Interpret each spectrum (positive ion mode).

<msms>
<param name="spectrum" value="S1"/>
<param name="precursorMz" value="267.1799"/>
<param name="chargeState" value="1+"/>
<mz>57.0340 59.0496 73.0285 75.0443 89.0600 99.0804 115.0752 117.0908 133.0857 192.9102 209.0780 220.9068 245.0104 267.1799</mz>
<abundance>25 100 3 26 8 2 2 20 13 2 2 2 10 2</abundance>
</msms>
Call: C12H27O6+; most likely C12H26O6 as [M+H]+. No structure assigned. Estimated probability 0.99. Retention 146 s.
Assigned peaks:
m/z 57.0340 C3H5O+
m/z 59.0496 C3H7O+
m/z 75.0443 C3H7O2+
m/z 89.0600 C4H9O2+
m/z 117.0908 C6H13O2+
m/z 133.0857 C6H13O3+
m/z 267.1799 precursor
Ranked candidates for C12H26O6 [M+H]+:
3-[2-[2-(2-hydroxypropoxy)propoxy]propoxy]propane-1,2-diol, CC(O)COC(C)COC(C)COCC(O)CO: 16%
CC(CO)OCC(C)OCC(C)OCC(O)CO: 12%
OCCCOCCCOCCCOCC(O)CO (in silico): 7%
CC(O)COC(CO)COC(C)COC(C)CO (in silico): 3%
not listed: 62%

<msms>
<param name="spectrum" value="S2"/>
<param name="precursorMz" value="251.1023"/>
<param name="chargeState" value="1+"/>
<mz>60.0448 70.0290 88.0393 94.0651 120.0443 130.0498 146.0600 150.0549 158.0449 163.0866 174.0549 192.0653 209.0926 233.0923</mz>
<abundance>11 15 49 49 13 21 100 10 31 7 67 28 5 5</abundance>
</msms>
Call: [M+H]+ of C12H14N2O4; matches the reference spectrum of c1cccc(C(=O)CC(NC(C)=O)C(=O)O)c1N. Retention 147 s.
Assigned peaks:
m/z 60.0448 C2H6NO+
m/z 70.0290 C3H4NO+
m/z 88.0393 C3H6NO2+
m/z 94.0651 C6H8N+ from *c1ccccc1N
m/z 120.0443 C7H6NO+ from *C(=O)c1ccccc1N
m/z 130.0498 C5H8NO3+ from *CC(NC(C)=O)C(=O)O
m/z 146.0600 C9H8NO+
m/z 150.0549 C8H8NO2+
m/z 158.0449 C6H8NO4+ from *C(=O)CC(NC(C)=O)C(=O)O
m/z 163.0866 C9H11N2O+ (loss of C3H4O3)
m/z 174.0549 C10H8NO2+ (loss of C2H7NO2)
m/z 192.0653 C10H10NO3+ from *C(CC(=O)c1ccccc1N)C(=O)O
m/z 209.0926 C10H13N2O3+ (loss of C2H2O)
m/z 233.0923 C12H13N2O3+ (loss of H2O)

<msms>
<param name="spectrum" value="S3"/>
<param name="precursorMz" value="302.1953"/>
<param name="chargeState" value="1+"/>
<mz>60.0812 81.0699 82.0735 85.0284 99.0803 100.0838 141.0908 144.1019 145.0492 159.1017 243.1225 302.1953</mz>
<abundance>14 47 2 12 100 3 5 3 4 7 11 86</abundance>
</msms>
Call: C15H28NO5+; most likely C15H27NO5 as [M+H]+. No structure assigned. Estimated probability 0.94. Retention 148 s.
Assigned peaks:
m/z 60.0812 C3H10N+
m/z 81.0699 C6H9+
m/z 85.0284 C4H5O2+
m/z 99.0803 C6H11O+
m/z 141.0908 C8H13O2+
m/z 159.1017 C8H15O3+
m/z 243.1225 C12H19O5+ (loss of C3H9N)
m/z 302.1953 precursor
Ranked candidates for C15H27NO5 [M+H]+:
CC1CCCC(CC(=O)OC(CC(=O)[O-])C[N+](C)(C)C)O1 (in silico): 12%
CCC1CCC(CC(=O)OC(CC(=O)[O-])C[N+](C)(C)C)O1 (in silico): 3%
not listed: 85%

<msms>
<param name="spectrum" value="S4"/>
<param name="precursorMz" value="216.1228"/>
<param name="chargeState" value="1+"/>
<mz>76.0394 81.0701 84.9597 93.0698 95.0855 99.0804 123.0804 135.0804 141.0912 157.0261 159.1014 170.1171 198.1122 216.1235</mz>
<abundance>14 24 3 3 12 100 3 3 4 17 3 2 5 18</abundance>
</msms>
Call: Composition C10H18NO4+; not identified further. Estimated probability 1.00. Retention 148 s.
Assigned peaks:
m/z 76.0394 C2H6NO2+
m/z 81.0701 C6H9+
m/z 95.0855 C7H11+
m/z 99.0804 C6H11O+
m/z 141.0912 C8H13O2+ (loss of C2H5NO2)
m/z 198.1122 C10H16NO3+ (loss of H2O)
m/z 216.1235 precursor

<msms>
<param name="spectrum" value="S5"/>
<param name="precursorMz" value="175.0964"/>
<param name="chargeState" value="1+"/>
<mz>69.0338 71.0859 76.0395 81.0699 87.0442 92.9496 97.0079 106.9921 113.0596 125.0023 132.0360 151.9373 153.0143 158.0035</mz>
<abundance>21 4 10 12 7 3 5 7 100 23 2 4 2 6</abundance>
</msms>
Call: C8H15O4+; most likely C8H14O4 as [M+H]+. No structure assigned. Estimated probability 0.98. Retention 151 s.
Assigned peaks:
m/z 69.0338 C4H5O+
m/z 71.0859 C5H11+
m/z 81.0699 C6H9+ (loss of C2H6O4)
m/z 87.0442 C4H7O2+ (loss of C4H8O2)
m/z 113.0596 C6H9O2+ (loss of C2H6O2)
Ranked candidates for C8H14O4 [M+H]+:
2-(2-hydroxyethoxy)ethyl 2-methylprop-2-enoate, C=C(C)C(=O)OCCOCCO: 28%
2-(2-hydroxyethoxy)ethyl (E)-but-2-enoate, CC=CC(=O)OCCOCCO: 5%
not listed: 67%

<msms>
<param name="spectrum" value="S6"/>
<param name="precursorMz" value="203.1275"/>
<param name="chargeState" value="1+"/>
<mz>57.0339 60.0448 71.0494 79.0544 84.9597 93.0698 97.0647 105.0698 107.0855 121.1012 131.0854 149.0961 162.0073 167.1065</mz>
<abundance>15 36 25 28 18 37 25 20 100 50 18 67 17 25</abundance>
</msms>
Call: C10H19O4+; most likely C10H18O4 as [M+H]+. No structure assigned. Estimated probability 0.90. Retention 153 s.
Assigned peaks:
m/z 57.0339 C3H5O+
m/z 71.0494 C4H7O+
m/z 79.0544 C6H7+
m/z 93.0698 C7H9+
m/z 97.0647 C6H9O+
m/z 105.0698 C8H9+ (loss of C2H10O4)
m/z 107.0855 C8H11+ (loss of C2H8O4)
m/z 121.1012 C9H13+ (loss of CH6O4)
m/z 131.0854 C10H11+ (loss of H8O4)
m/z 149.0961 C10H13O+ (loss of 3 H2O)
m/z 167.1065 C10H15O2+ (loss of 2 H2O)

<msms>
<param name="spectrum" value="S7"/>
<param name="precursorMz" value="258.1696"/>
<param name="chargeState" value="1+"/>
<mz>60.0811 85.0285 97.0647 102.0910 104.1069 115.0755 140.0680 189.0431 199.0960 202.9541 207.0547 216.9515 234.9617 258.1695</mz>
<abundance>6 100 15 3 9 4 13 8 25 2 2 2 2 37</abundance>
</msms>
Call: [M+H]+ of CAR 6:1, C13H23NO4 (rule-based lipid annotation). The chain is known only by its carbons and double bonds. Retention 153 s.
Assigned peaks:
m/z 60.0811 C3H10N+
m/z 85.0285 C4H5O2+
m/z 97.0647 C6H9O+
m/z 104.1069 C5H14NO+
m/z 199.0960 C10H15O4+ (loss of C3H9N)
m/z 258.1695 precursor

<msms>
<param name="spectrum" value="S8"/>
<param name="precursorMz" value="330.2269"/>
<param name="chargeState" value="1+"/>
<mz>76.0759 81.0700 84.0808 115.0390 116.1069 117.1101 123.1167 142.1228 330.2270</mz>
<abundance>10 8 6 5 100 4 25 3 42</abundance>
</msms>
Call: C17H32NO5+; most likely C17H31NO5 as [M+H]+. No structure assigned. Likely class: Fatty Acyls. Estimated probability 0.97. Retention 155 s.
Assigned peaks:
m/z 76.0759 C3H10NO+
m/z 81.0700 C6H9+
m/z 84.0808 C5H10N+
m/z 115.0390 C5H7O3+
m/z 116.1069 C6H14NO+
m/z 123.1167 C9H15+
m/z 330.2270 precursor
Ranked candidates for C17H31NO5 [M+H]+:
COCCN1C(C)(C)CC(OC(=O)CCCC(=O)O)CC1(C)C (in silico): 9%
COCCN1C(C)(C)CC(OC(=O)CCC(=O)OC)CC1(C)C (in silico): 6%
not listed: 85%

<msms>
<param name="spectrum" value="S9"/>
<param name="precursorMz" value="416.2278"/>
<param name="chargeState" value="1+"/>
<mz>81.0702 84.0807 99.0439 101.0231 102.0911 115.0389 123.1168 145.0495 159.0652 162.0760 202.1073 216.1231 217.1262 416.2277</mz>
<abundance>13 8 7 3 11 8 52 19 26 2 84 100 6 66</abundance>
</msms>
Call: C20H34NO8+; most likely C20H33NO8 as [M+H]+. No structure assigned. Estimated probability 0.95. Retention 158 s.
Assigned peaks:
m/z 81.0702 C6H9+
m/z 84.0807 C5H10N+
m/z 99.0439 C5H7O2+
m/z 102.0911 C5H12NO+
m/z 115.0389 C5H7O3+
m/z 123.1168 C9H15+
m/z 145.0495 C6H9O4+
m/z 159.0652 C7H11O4+
m/z 202.1073 C9H16NO4+
m/z 216.1231 C10H18NO4+
m/z 416.2277 precursor

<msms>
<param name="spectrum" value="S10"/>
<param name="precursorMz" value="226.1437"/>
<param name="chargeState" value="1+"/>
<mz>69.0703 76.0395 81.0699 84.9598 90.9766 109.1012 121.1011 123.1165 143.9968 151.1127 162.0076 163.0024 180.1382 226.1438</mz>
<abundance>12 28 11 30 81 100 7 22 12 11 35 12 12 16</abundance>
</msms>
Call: Composition C12H20NO3+; not identified further. Likely class: Carboxylic acids and derivatives. Estimated probability 0.97. Retention 159 s.
Assigned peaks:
m/z 69.0703 C5H9+
m/z 76.0395 C2H6NO2+
m/z 81.0699 C6H9+
m/z 109.1012 C8H13+
m/z 121.1011 C9H13+
m/z 123.1165 C9H15+
m/z 151.1127 C10H15O+ (loss of C2H5NO2)
m/z 180.1382 C11H18NO+ (loss of CH2O2)
m/z 226.1438 precursor

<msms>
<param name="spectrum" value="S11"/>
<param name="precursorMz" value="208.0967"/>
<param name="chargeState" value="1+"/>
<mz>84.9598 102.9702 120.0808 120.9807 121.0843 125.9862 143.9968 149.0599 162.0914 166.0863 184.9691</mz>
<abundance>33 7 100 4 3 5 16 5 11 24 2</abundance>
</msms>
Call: Best structure, with high confidence: N-acetylphenylalanine, CC(=O)NC(Cc1ccccc1)C(=O)O (C11H13NO3, [M+H]+). Likely class: Carboxylic acids and derivatives. Estimated probability 0.93. Retention 161 s.
Assigned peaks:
m/z 120.0808 C8H10N+ phenylalanine immonium
m/z 149.0599 C9H9O2+ from *C(Cc1ccccc1)C(=O)O
m/z 162.0914 C10H12NO+ (loss of CH2O2)
m/z 166.0863 C9H12NO2+ (loss of C2H2O)
Ranked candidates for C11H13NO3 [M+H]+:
N-acetylphenylalanine, CC(=O)NC(Cc1ccccc1)C(=O)O: 93%
not listed: 7%

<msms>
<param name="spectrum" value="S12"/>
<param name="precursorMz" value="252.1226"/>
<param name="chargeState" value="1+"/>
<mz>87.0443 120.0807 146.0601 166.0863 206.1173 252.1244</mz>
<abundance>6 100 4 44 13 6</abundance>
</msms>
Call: C13H18NO4+; most likely C13H17NO4 as [M+H]+. No structure assigned. Likely class: Carboxylic acids and derivatives. Estimated probability 0.99. Retention 162 s.
Assigned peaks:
m/z 87.0443 C4H7O2+
m/z 120.0807 C8H10N+
m/z 166.0863 C9H12NO2+ (loss of C4H6O2)
m/z 206.1173 C12H16NO2+ (loss of CH2O2)
m/z 252.1244 precursor

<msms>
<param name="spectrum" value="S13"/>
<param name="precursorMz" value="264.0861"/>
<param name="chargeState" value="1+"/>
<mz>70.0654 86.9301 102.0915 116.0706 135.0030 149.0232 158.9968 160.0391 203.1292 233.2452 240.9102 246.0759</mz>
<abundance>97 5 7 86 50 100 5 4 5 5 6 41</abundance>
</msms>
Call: C13H14NO5+; most likely C13H13NO5 as [M+H]+. No structure assigned. Likely class: Carboxylic acids and derivatives. Estimated probability 1.00. Retention 166 s.
Assigned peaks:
m/z 70.0654 C4H8N+
m/z 116.0706 C5H10NO2+
m/z 149.0232 C8H5O3+
m/z 160.0391 C9H6NO2+
m/z 246.0759 C13H12NO4+ (loss of H2O)
Ranked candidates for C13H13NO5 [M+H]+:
O=C(O)c1ccccc1C(=O)N1CCCC1C(=O)O (in silico): 22%
not listed: 78%

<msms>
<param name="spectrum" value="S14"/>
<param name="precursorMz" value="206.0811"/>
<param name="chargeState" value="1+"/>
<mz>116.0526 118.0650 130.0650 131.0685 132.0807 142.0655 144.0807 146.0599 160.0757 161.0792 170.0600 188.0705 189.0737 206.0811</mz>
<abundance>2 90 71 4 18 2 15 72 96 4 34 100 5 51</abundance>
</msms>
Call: [M+H]+, C11H11NO3, O=C(O)C(O)Cc1c[nH]c2ccccc12, Indolelactic acid [level 2]. Retention 169 s.
Assigned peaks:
m/z 118.0650 C8H8N+ from *c1c[nH]c2ccccc12
m/z 130.0650 C9H8N+ indolylmethyl (quinolinium)
m/z 132.0807 C9H10N+ from *Cc1c[nH]c2ccccc12
m/z 142.0655 C10H8N+ (loss of CH2O2 + H2O)
m/z 144.0807 C10H10N+ (loss of CH2O3)
m/z 146.0599 C9H8NO+ (loss of C2H4O2)
m/z 160.0757 C10H10NO+ (loss of CH2O2)
m/z 170.0600 C11H8NO+ (loss of 2 H2O)
m/z 188.0705 C11H10NO2+ (loss of H2O)
m/z 206.0811 precursor

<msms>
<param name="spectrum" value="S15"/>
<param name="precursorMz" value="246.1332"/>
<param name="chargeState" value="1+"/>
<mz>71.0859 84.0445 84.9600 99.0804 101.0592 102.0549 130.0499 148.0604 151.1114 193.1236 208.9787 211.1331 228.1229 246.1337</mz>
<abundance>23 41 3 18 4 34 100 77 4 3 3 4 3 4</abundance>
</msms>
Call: Neutral formula C11H19NO5 ([M+H]+); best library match Glu-C6:0, SMILES CCCCCC(=O)NC(CCC(=O)O)C(=O)O. Retention 169 s.
Assigned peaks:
m/z 84.0445 C4H6NO+
m/z 99.0804 C6H11O+ from *C(=O)CCCCC
m/z 102.0549 C4H8NO2+
m/z 130.0499 C5H8NO3+
m/z 148.0604 C5H10NO4+ from *NC(CCC(=O)O)C(=O)O
m/z 246.1337 precursor

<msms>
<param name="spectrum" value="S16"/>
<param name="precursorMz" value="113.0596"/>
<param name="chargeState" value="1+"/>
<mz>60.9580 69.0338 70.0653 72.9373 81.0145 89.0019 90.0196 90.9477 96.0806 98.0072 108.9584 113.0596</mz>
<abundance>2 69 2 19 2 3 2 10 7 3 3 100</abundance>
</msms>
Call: Composition C6H9O2+; not identified further. Estimated probability 0.98. Retention 172 s.
Assigned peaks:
m/z 69.0338 C4H5O+ (loss of C2H4O)
m/z 113.0596 precursor
Ranked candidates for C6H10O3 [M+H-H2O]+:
(Hydroxyethyl)methacrylate, C=C(C)C(=O)OCCO: 46%
not listed: 54%

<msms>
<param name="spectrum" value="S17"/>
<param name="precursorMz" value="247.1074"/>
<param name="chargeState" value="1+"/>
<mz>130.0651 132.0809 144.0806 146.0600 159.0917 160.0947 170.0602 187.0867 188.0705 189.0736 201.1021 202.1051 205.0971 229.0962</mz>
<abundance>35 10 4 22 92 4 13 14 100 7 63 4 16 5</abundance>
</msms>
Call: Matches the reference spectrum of N-Acetyltryptophan. Formula C13H14N2O3, ion [M+H]+, structure CC(=O)NC(Cc1c[nH]c2ccccc12)C(=O)O. Retention 176 s.
Assigned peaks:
m/z 130.0651 C9H8N+ indolylmethyl (quinolinium)
m/z 132.0809 C9H10N+ from *Cc1c[nH]c2ccccc12
m/z 144.0806 C10H10N+
m/z 146.0600 C9H8NO+
m/z 159.0917 C10H11N2+ tryptophan immonium
m/z 170.0602 C11H8NO+ (loss of C2H7NO2)
m/z 187.0867 C11H11N2O+ (loss of C2H4O2)
m/z 188.0705 C11H10NO2+ from *C(Cc1c[nH]c2ccccc12)C(=O)O
m/z 201.1021 C12H13N2O+ (loss of CH2O2)
m/z 205.0971 C11H13N2O2+ (loss of C2H2O)
m/z 229.0962 C13H13N2O2+ (loss of H2O)

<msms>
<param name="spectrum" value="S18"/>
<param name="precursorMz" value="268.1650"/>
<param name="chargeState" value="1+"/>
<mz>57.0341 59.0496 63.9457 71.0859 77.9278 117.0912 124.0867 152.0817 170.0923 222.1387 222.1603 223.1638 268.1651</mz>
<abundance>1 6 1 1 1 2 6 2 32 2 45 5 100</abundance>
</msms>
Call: C13H22N3O3+; most likely C13H21N3O3 as [M+H]+. No structure assigned. Likely class: Carboxylic acids and derivatives. Estimated probability 0.76. Retention 177 s.
Assigned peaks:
m/z 59.0496 C3H7O+
m/z 124.0867 C6H10N3+
m/z 170.0923 C7H12N3O2+ (loss of C6H10O)
m/z 222.1603 C12H20N3O+ (loss of CH2O2)
m/z 268.1651 precursor
Ranked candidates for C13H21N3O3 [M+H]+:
CCCCCC(=O)NC(Cc1cncn1C)C(=O)O (in silico): 14%
not listed: 86%

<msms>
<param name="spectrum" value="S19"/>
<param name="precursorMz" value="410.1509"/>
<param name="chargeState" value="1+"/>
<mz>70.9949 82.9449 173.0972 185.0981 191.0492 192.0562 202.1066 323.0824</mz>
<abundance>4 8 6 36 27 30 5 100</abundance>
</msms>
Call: No annotation. Retention 180 s.

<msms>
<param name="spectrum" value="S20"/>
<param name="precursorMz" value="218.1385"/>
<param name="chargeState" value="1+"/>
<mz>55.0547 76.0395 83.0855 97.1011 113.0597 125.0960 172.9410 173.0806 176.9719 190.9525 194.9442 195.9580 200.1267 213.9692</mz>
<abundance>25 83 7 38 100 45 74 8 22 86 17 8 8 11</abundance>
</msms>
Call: Composition C10H20NO4+; not identified further. Likely class: Carboxylic acids and derivatives. Estimated probability 0.99. Retention 180 s.
Assigned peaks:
m/z 55.0547 C4H7+
m/z 76.0395 C2H6NO2+
m/z 83.0855 C6H11+
m/z 97.1011 C7H13+
m/z 113.0597 C6H9O2+
m/z 125.0960 C8H13O+ (loss of C2H7NO3)
m/z 173.0806 C8H13O4+ (loss of C2H7N)

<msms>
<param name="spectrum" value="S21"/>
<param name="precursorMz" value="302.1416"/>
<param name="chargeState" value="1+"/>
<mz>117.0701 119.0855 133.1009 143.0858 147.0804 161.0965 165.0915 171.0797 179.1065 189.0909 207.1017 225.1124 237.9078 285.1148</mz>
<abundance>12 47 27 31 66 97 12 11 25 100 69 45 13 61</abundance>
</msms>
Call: Composition C14H24NO4S+; not identified further. Estimated probability 0.92. Retention 184 s.
Assigned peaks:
m/z 117.0701 C9H9+
m/z 119.0855 C9H11+
m/z 133.1009 C10H13+
m/z 143.0858 C11H11+
m/z 147.0804 C10H11O+
m/z 161.0965 C11H13O+
m/z 165.0915 C10H13O2+
m/z 171.0797 C12H11O+
m/z 179.1065 C11H15O2+
m/z 189.0909 C12H13O2+
m/z 207.1017 C12H15O3+ (loss of C2H9NOS)
m/z 225.1124 C12H17O4+ (loss of C2H7NS)
m/z 285.1148 C14H21O4S+ (loss of NH3)

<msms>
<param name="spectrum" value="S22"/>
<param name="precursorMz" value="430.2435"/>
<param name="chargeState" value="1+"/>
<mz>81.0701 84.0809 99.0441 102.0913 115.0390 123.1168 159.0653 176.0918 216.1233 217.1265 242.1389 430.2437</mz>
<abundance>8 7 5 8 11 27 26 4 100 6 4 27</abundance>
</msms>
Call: Composition C21H36NO8+; not identified further. Likely class: Carboxylic acids and derivatives. Estimated probability 0.99. Retention 187 s.
Assigned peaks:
m/z 81.0701 C6H9+
m/z 84.0809 C5H10N+
m/z 99.0441 C5H7O2+
m/z 102.0913 C5H12NO+
m/z 115.0390 C5H7O3+
m/z 123.1168 C9H15+
m/z 159.0653 C7H11O4+
m/z 176.0918 C7H14NO4+
m/z 216.1233 C10H18NO4+
m/z 430.2437 precursor

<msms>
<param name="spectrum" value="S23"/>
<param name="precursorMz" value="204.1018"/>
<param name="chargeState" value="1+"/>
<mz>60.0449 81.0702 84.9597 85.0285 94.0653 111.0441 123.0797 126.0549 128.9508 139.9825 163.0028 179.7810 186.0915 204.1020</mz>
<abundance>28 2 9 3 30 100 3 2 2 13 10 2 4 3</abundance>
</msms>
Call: Composition C12H14NO2+; not identified further. Estimated probability 1.00. Retention 187 s.
Assigned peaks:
m/z 60.0449 C2H6NO+
m/z 94.0653 C6H8N+
m/z 111.0441 C6H7O2+ (loss of C6H7N)
m/z 204.1020 precursor

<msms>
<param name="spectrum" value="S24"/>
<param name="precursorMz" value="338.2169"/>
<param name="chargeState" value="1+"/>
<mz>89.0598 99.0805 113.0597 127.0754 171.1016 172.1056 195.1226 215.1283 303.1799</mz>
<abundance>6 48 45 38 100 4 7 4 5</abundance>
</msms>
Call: C15H32NO7+; most likely C15H28O7 as [M+NH4]+. No structure assigned. Estimated probability 0.98. Retention 189 s.
Assigned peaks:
m/z 89.0598 C4H9O2+
m/z 99.0805 C6H11O+
m/z 113.0597 C6H9O2+
m/z 127.0754 C7H11O2+
m/z 171.1016 C9H15O3+
m/z 195.1226 C8H19O5+
m/z 303.1799 C15H27O6+ (loss of H2O + NH3)
Ranked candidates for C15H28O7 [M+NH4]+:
CC(=O)CCCCC(=O)OCCOCCOCCOCCO (in silico): 14%
CC(=O)CCC(C)C(=O)OCCOCCOCCOCCO (in silico): 10%
not listed: 76%

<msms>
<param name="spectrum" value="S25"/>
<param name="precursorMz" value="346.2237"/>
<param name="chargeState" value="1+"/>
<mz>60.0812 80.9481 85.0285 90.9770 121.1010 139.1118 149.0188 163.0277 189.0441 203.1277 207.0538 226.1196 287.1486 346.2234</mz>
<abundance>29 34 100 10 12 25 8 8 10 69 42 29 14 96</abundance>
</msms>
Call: [M+H]+ of CAR 10:1;O2, C17H31NO6 (rule-based lipid annotation). Retention 190 s.
Assigned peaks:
m/z 60.0812 C3H10N+
m/z 85.0285 C4H5O2+
m/z 121.1010 C9H13+
m/z 139.1118 C9H15O+
m/z 203.1277 C10H19O4+
m/z 226.1196 C12H18O4+•
m/z 287.1486 C14H23O6+ (loss of C3H9N)
m/z 346.2234 precursor

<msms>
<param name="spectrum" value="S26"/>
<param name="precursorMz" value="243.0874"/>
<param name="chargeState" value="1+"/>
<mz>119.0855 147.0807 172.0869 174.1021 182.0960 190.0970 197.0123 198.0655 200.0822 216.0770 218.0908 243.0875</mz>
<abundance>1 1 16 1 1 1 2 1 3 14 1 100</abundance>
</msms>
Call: [M+H]+, C12H10N4O2, Cc1cc2nc3nc(O)nc(O)c3nc2cc1C, lumichrome [level 2]. Retention 194 s.
Assigned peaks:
m/z 172.0869 C10H10N3+ (loss of C2HNO2)
m/z 198.0655 C11H8N3O+ (loss of CH3NO)
m/z 200.0822 C11H10N3O+ (loss of HNCO)
m/z 216.0770 C11H10N3O2+ (loss of HCN)
m/z 243.0875 precursor

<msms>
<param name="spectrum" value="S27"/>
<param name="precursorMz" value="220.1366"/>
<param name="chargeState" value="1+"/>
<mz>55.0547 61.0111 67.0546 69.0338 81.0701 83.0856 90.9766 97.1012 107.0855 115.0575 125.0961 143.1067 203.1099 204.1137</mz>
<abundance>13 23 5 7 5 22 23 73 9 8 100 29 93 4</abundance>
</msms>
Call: Composition C10H22NO2S+; not identified further. Estimated probability 0.96. Retention 197 s.
Assigned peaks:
m/z 55.0547 C4H7+
m/z 61.0111 C2H5S+
m/z 67.0546 C5H7+
m/z 69.0338 C4H5O+
m/z 81.0701 C6H9+
m/z 83.0856 C6H11+
m/z 97.1012 C7H13+
m/z 107.0855 C8H11+
m/z 115.0575 C6H11S+
m/z 125.0961 C8H13O+ (loss of C2H9NOS)
m/z 143.1067 C8H15O2+ (loss of C2H7NS)
m/z 203.1099 C10H19O2S+ (loss of NH3)

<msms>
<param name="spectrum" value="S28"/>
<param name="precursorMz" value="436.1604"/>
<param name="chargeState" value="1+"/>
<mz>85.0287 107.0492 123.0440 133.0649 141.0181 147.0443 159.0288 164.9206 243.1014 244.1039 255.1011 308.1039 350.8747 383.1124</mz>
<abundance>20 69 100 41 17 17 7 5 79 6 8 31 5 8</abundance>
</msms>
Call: C21H26NO9+; most likely C21H22O9 as [M+NH4]+. No structure assigned. Estimated probability 0.99. Retention 197 s.
Assigned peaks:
m/z 85.0287 C4H5O2+
m/z 107.0492 C7H7O+
m/z 123.0440 C7H7O2+
m/z 133.0649 C9H9O+
m/z 141.0181 C6H5O4+
m/z 147.0443 C9H7O2+
m/z 159.0288 C6H7O5+
m/z 243.1014 C15H15O3+
m/z 255.1011 C16H15O3+
m/z 308.1039 C19H16O4+•
m/z 383.1124 C21H19O7+ (loss of 2 H2O + NH3)
Ranked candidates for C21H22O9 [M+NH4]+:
Equol 7-O-glucuronide, O=C(O)C1OC(Oc2ccc3c(c2)OCC(c2ccc(O)cc2)C3)C(O)C(O)C1O: 27%
Equol 4'-O-glucuronide, O=C(O)C1OC(Oc2ccc(C3COc4cc(O)ccc4C3)cc2)C(O)C(O)C1O: 9%
not listed: 64%

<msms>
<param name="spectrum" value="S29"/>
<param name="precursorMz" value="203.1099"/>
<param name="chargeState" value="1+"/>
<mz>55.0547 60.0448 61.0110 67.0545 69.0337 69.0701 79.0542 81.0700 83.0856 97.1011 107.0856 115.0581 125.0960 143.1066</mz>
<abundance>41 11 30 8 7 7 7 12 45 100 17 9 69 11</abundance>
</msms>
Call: Composition C10H19O2S+; not identified further. Estimated probability 0.98. Retention 197 s.
Assigned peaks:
m/z 55.0547 C4H7+
m/z 61.0110 C2H5S+
m/z 67.0545 C5H7+
m/z 69.0337 C4H5O+
m/z 69.0701 C5H9+
m/z 79.0542 C6H7+
m/z 81.0700 C6H9+
m/z 83.0856 C6H11+
m/z 97.1011 C7H13+
m/z 107.0856 C8H11+ (loss of C2H8O2S)
m/z 115.0581 C6H11S+ (loss of C4H8O2)
m/z 125.0960 C8H13O+ (loss of C2H6OS)
m/z 143.1066 C8H15O2+ (loss of C2H4S)

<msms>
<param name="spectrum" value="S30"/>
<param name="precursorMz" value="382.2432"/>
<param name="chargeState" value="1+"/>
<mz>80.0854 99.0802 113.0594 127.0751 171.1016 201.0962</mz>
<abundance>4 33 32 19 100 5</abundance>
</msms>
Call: Formula only (level 4): C17H32O8, [M+NH4]+. Retention 198 s.
Assigned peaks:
m/z 99.0802 C6H11O+
m/z 113.0594 C6H9O2+
m/z 127.0751 C7H11O2+
m/z 171.1016 C9H15O3+

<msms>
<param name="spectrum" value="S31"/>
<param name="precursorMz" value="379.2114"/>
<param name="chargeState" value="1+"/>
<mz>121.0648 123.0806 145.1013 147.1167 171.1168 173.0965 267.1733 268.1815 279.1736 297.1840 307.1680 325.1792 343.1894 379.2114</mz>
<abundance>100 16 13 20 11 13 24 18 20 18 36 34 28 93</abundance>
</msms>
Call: C21H31O6+; most likely C21H30O6 as [M+H]+. No structure assigned. Estimated probability 0.99. Retention 199 s.
Assigned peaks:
m/z 121.0648 C8H9O+
m/z 123.0806 C8H11O+
m/z 145.1013 C11H13+
m/z 147.1167 C11H15+
m/z 171.1168 C13H15+
m/z 173.0965 C12H13O+
m/z 267.1733 C19H23O+
m/z 268.1815 C19H24O+•
m/z 279.1736 C20H23O+
m/z 297.1840 C20H25O2+ (loss of CH6O4)
m/z 307.1680 C21H23O2+ (loss of H8O4)
m/z 325.1792 C21H25O3+ (loss of 3 H2O)
m/z 343.1894 C21H27O4+ (loss of 2 H2O)
m/z 379.2114 precursor
Ranked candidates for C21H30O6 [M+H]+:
CC12CCC(=O)C=C1CCC1C2C(O)CC2(C)C1CCC2(O)C(=O)C(O)O: 15%
18-hydroxycortisol, CC12CCC(=O)C=C1CCC1C2C(O)CC2(CO)C1CCC2(O)C(=O)CO: 8%
CC12CCC(=O)C=C1CC(O)C1C2C(O)CC2(C)C1CCC2(O)C(=O)CO: 5%
CC12CCC(=O)C=C1CCC1C2C(O)CC23COC(O)(CO)C2(O)CCC13: 5%
CC12CCC(=O)C=C1CCC1C2C(O)CC2(C)C(O)(C(=O)CO)CCC12O: 4%
not listed: 63%

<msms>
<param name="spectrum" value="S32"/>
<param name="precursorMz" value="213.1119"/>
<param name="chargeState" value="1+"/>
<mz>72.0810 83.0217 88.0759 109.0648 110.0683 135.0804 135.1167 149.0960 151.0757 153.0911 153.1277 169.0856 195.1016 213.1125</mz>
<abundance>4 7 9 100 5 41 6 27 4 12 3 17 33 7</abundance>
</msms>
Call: Composition C11H17O4+; not identified further. Estimated probability 1.00. Retention 201 s.
Assigned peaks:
m/z 109.0648 C7H9O+
m/z 135.0804 C9H11O+ (loss of C2H6O3)
m/z 135.1167 C10H15+ (loss of CH2O4)
m/z 149.0960 C10H13O+ (loss of CH2O2 + H2O)
m/z 153.0911 C9H13O2+ (loss of C2H4O2)
m/z 169.0856 C9H13O3+ (loss of C2H4O)
m/z 195.1016 C11H15O3+ (loss of H2O)
m/z 213.1125 precursor

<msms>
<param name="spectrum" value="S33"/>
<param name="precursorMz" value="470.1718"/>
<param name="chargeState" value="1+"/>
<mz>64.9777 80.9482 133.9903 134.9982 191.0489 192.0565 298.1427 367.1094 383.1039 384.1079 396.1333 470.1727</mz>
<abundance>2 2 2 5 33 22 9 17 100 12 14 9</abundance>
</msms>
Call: Unknown. Retention 202 s.
